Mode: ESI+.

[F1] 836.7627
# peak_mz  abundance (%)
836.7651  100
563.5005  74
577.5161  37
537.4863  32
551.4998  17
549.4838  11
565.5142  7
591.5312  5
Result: Level 3: TG 49:1 | C52H98O6 | [M+NH4]+. RT = 631 s.
Peaks: 537.4863 C34H65O4+; 551.4998 C35H67O4+; 563.5005 C36H67O4+; 577.5161 C37H69O4+; 591.5312 C38H71O4+; 836.7651 C52H102NO6+ precursor

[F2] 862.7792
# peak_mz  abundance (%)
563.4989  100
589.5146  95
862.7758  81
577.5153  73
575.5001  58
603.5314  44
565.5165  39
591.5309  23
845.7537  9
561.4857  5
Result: [M+NH4]+ of TG 51:2, C54H100O6 (rule-based lipid annotation). Sum composition; the individual chains are not resolved. RT = 631 s.
Peaks: 561.4857 C36H65O4+; 565.5165 C36H69O4+; 575.5001 C37H67O4+; 577.5153 C37H69O4+; 591.5309 C38H71O4+; 603.5314 C39H71O4+; 845.7537 C54H101O6+ (NH3 lost)

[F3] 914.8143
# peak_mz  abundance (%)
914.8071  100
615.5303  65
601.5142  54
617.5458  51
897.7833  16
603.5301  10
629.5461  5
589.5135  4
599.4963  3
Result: Formula only (level 4): ion C58H108NO6+; adduct uncertain. RT = 634 s

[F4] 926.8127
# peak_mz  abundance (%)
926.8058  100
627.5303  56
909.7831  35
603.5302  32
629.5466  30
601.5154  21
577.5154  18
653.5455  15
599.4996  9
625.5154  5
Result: Level 4: C59H108NO6+. RT = 635 s.
Peaks: 577.5154 C37H69O4+; 599.4996 C39H67O4+; 601.5154 C39H69O4+; 625.5154 C41H69O4+; 629.5466 C41H73O4+

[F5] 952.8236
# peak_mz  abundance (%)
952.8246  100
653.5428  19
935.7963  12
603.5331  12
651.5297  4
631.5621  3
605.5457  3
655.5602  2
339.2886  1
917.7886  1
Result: Level 4: C61H110NO6+. RT = 638 s.
Peaks: 339.2886 C21H39O3+; 603.5331 C39H71O4+; 631.5621 C41H75O4+; 653.5428 C42H71NO4+•; 952.8246 C61H110NO6+ precursor

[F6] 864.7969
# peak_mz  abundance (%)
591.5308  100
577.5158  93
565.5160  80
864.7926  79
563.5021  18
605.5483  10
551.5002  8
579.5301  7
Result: [M+NH4]+ of TG 51:1, C54H102O6 (rule-based lipid annotation). RT = 644 s.
Peaks: 551.5002 C35H67O4+; 563.5021 C36H67O4+; 565.5160 C36H69O4+; 577.5158 C37H69O4+; 591.5308 C38H71O4+; 605.5483 C39H73O4+; 864.7926 C54H106NO6+ precursor

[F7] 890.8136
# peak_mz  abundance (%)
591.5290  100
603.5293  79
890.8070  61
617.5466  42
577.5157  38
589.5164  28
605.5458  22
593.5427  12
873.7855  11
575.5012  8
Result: Level 3: TG 53:2 | C56H104O6 | [M+NH4]+. Sum composition; the individual chains are not resolved. RT = 645 s.
Peaks: 575.5012 C37H67O4+; 577.5157 C37H69O4+; 589.5164 C38H69O4+; 617.5466 C40H73O4+; 873.7855 C56H105O6+ (NH3 lost)

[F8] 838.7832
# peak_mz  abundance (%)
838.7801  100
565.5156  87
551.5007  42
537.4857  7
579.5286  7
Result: triacylglycerol; TG 49:0; C52H100O6; [M+NH4]+. Only the total of carbons and double bonds is known. RT = 647 s.
Peaks: 537.4857 C34H65O4+; 551.5007 C35H67O4+; 565.5156 C36H69O4+; 838.7801 C52H104NO6+ precursor

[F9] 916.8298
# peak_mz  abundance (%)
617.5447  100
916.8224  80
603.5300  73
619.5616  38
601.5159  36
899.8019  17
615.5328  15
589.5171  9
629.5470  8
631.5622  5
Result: triacylglycerol; TG 55:3; C58H106O6; [M+NH4]+. Only the total of carbons and double bonds is known. RT = 648 s.
Peaks: 589.5171 C38H69O4+; 601.5159 C39H69O4+; 615.5328 C40H71O4+; 629.5470 C41H73O4+; 631.5622 C41H75O4+; 899.8019 C58H107O6+ (NH3 lost)

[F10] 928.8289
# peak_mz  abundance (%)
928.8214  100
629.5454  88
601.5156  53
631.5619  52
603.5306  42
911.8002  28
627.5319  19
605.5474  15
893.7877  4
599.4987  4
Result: triacylglycerol; TG 56:4; C59H106O6; [M+NH4]+. Only the total of carbons and double bonds is known. RT = 648 s.
Peaks: 601.5156 C39H69O4+; 605.5474 C39H73O4+; 627.5319 C41H71O4+; 631.5619 C41H75O4+; 911.8002 C59H107O6+ (NH3 lost)

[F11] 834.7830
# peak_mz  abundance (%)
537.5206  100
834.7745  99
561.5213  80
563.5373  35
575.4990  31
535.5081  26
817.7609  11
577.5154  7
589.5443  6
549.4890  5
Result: Lipid TG O-50:2 (C53H100O5, [M+NH4]+), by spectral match. Only the total of carbons and double bonds is known. Compound class: ether triacylglycerol. RT = 650 s.
Peaks: 535.5081 C35H67O3+; 537.5206 C35H69O3+; 561.5213 C37H69O3+

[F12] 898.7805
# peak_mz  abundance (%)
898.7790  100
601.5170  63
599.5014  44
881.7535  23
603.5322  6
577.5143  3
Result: Level 3: TG 54:5 | C57H100O6 | [M+NH4]+. Only the total of carbons and double bonds is known. RT = 651 s.
Peaks: 599.5014 C39H67O4+; 601.5170 C39H69O4+; 603.5322 C39H71O4+; 881.7535 C57H101O6+ (NH3 lost); 898.7790 C57H104NO6+ precursor

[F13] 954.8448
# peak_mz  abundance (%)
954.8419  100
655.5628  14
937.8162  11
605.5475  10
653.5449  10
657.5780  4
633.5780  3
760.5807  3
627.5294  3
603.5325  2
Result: [M+NH4]+ of TG 58:5, C61H108O6 (rule-based lipid annotation). Only the total of carbons and double bonds is known. RT = 651 s.
Peaks: 603.5325 C39H71O4+; 605.5475 C39H73O4+; 633.5780 C41H77O4+; 655.5628 C43H75O4+; 657.5780 C43H77O4+; 937.8162 C61H109O6+ (NH3 lost); 954.8419 C61H112NO6+ precursor

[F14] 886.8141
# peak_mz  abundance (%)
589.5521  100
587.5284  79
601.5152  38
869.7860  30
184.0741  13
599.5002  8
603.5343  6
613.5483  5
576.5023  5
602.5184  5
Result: Ion formula C57H108NO5+; adduct and structure open. Likely class: Glycerolipids. Estimated probability 0.98. RT = 652 s.
Peaks: 184.0741 C9H12O4+•; 576.5023 C36H66NO4+; 587.5284 C38H69NO3+•; 589.5521 C39H73O3+; 601.5152 C39H69O4+; 603.5343 C39H71O4+

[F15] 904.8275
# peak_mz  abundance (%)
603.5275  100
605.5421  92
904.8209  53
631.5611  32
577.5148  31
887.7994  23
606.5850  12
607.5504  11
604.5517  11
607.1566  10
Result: Precursor ion composition C57H110NO6+; no structure assigned. RT = 652 s.
Peaks: 604.5517 C35H74NO6+; 605.5421 C38H71NO4+•; 606.5850 C39H76NO3+

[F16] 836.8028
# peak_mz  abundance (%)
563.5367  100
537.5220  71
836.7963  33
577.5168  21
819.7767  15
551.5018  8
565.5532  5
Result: Ion formula probably C53H106NO5+. RT = 659 s.
Peaks: 537.5220 C35H69O3+; 551.5018 C35H67O4+; 563.5367 C37H71O3+; 565.5532 C37H73O3+; 819.7767 C53H103O5+ (NH3 lost)

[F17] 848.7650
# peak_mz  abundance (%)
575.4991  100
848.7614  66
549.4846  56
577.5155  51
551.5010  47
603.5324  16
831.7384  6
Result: triacylglycerol; TG 50:2; C53H98O6; [M+NH4]+. RT = 660 s.
Peaks: 549.4846 C35H65O4+; 551.5010 C35H67O4+; 577.5155 C37H69O4+; 603.5324 C39H71O4+; 831.7384 C53H99O6+ (NH3 lost); 848.7614 C53H102NO6+ precursor

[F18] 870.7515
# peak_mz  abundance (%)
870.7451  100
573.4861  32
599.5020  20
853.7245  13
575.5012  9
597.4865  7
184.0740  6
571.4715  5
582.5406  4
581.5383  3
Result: Level 3: TG 52:5 | C55H96O6 | [M+NH4]+. Only the total of carbons and double bonds is known. RT = 660 s.
Peaks: 571.4715 C37H63O4+; 573.4861 C37H65O4+; 575.5012 C37H67O4+; 582.5406 C40H70O2+•; 597.4865 C39H65O4+; 599.5020 C39H67O4+; 853.7245 C55H97O6+ (NH3 lost); 870.7451 C55H100NO6+ precursor

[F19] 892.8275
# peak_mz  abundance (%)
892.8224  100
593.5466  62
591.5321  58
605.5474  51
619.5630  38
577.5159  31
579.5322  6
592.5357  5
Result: Lipid: TG 53:1 (C56H106O6, [M+NH4]+). RT = 660 s.
Peaks: 577.5159 C37H69O4+; 579.5322 C37H71O4+; 591.5321 C38H71O4+; 593.5466 C38H73O4+; 605.5474 C39H73O4+; 619.5630 C40H75O4+

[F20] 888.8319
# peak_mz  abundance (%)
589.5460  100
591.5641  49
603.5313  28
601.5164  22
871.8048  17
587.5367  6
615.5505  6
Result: Ion formula C57H110NO5+; adduct and structure open. Likely class: Glycerolipids. Estimated probability 0.99. RT = 662 s.
Peaks: 587.5367 C39H71O3+; 589.5460 C38H71NO3+•; 603.5313 C39H71O4+

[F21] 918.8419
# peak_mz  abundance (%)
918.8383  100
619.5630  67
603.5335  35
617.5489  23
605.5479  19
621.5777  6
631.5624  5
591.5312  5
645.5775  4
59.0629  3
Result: Lipid: TG 55:2 (C58H108O6, [M+NH4]+). Only the total of carbons and double bonds is known. RT = 663 s.
Peaks: 591.5312 C38H71O4+; 603.5335 C39H71O4+; 605.5479 C39H73O4+; 617.5489 C40H73O4+; 619.5630 C40H75O4+; 621.5777 C40H77O4+; 631.5624 C41H75O4+; 645.5775 C42H77O4+

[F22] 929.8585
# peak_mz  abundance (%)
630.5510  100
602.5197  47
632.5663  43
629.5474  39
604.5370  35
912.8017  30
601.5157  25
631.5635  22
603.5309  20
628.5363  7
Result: Ion formula C59H113N2O5+; adduct and structure open. This ion alone may not settle the call. Estimated probability 0.96. RT = 663 s.
Peaks: 601.5157 C39H69O4+; 603.5309 C39H71O4+; 629.5474 C41H73O4+; 630.5510 C40H72NO4+; 631.5635 C41H75O4+; 632.5663 C40H74NO4+

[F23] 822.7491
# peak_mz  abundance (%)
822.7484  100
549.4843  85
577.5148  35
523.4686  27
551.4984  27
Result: Lipid: TG 48:1 (C51H96O6, [M+NH4]+). RT = 665 s.
Peaks: 549.4843 C35H65O4+; 822.7484 C51H100NO6+ precursor

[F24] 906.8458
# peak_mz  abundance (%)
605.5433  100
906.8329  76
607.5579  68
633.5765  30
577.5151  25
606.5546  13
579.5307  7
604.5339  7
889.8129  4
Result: The ion is best explained as C57H112NO6+. RT = 666 s

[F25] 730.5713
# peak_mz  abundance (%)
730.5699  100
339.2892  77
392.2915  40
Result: Ion formula C41H81NO7P+; adduct and structure open. Likely class: Glycerophospholipids. Estimated probability 1.00. RT = 667 s.
Peaks: 339.2892 C21H39O3+; 392.2915 C20H43NO4P+; 730.5699 C41H81NO7P+ precursor

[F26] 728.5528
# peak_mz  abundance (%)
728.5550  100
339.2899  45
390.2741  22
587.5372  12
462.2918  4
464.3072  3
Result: Ion formula C41H79NO7P+; adduct and structure open. Likely class: Glycerophospholipids. Estimated probability 1.00. RT = 672 s.
Peaks: 339.2899 C21H39O3+; 390.2741 C24H38O4+•; 587.5372 C39H71O3+; 728.5550 C41H79NO7P+ precursor

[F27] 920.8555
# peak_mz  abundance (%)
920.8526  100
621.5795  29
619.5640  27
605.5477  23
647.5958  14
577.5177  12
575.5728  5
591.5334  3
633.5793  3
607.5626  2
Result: Lipid: TG 55:1 (C58H110O6, [M+NH4]+). Sum composition; the individual chains are not resolved. RT = 673 s.
Peaks: 575.5728 C39H75O2+; 577.5177 C37H69O4+; 591.5334 C38H71O4+; 605.5477 C39H73O4+; 607.5626 C39H75O4+; 619.5640 C40H75O4+; 621.5795 C40H77O4+; 633.5793 C41H77O4+; 647.5958 C42H79O4+

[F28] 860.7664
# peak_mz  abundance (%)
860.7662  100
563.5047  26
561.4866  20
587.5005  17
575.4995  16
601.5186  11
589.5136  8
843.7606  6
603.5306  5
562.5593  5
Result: [M+NH4]+ of TG 51:3, C54H98O6 (rule-based lipid annotation). Sum composition; the individual chains are not resolved. RT = 678 s.
Peaks: 561.4866 C36H65O4+; 562.5593 C37H72NO2+; 563.5047 C36H67O4+; 587.5005 C38H67O4+; 601.5186 C39H69O4+; 860.7662 C54H102NO6+ precursor

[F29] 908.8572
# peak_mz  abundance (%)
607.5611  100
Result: [M+NH4]+ of TG 54:0, C57H110O6 (rule-based lipid annotation). Only the total of carbons and double bonds is known. RT = 681 s

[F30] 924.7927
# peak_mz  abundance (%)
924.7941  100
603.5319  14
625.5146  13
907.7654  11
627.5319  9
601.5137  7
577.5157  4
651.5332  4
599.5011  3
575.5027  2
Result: Formula only (level 4): ion C59H106NO6+; adduct uncertain. RT = 683 s.
Peaks: 575.5027 C37H67O4+; 577.5157 C37H69O4+; 599.5011 C39H67O4+; 603.5319 C39H71O4+; 627.5319 C41H71O4+; 651.5332 C43H71O4+; 924.7941 C59H106NO6+ precursor

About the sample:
Organism: Mus musculus
Treatment: high-fat diet (54% kcal lard)
Method: QTOF positive mode
Strain: BL6 (C57BL/6J)
Genotype: db/+ heterozygote
Time: 36 weeks of age
Material: sciatic nerve
Study: Metabolomics Workbench ST000780 - GNPS - High fat diet and sciatic nerves functions
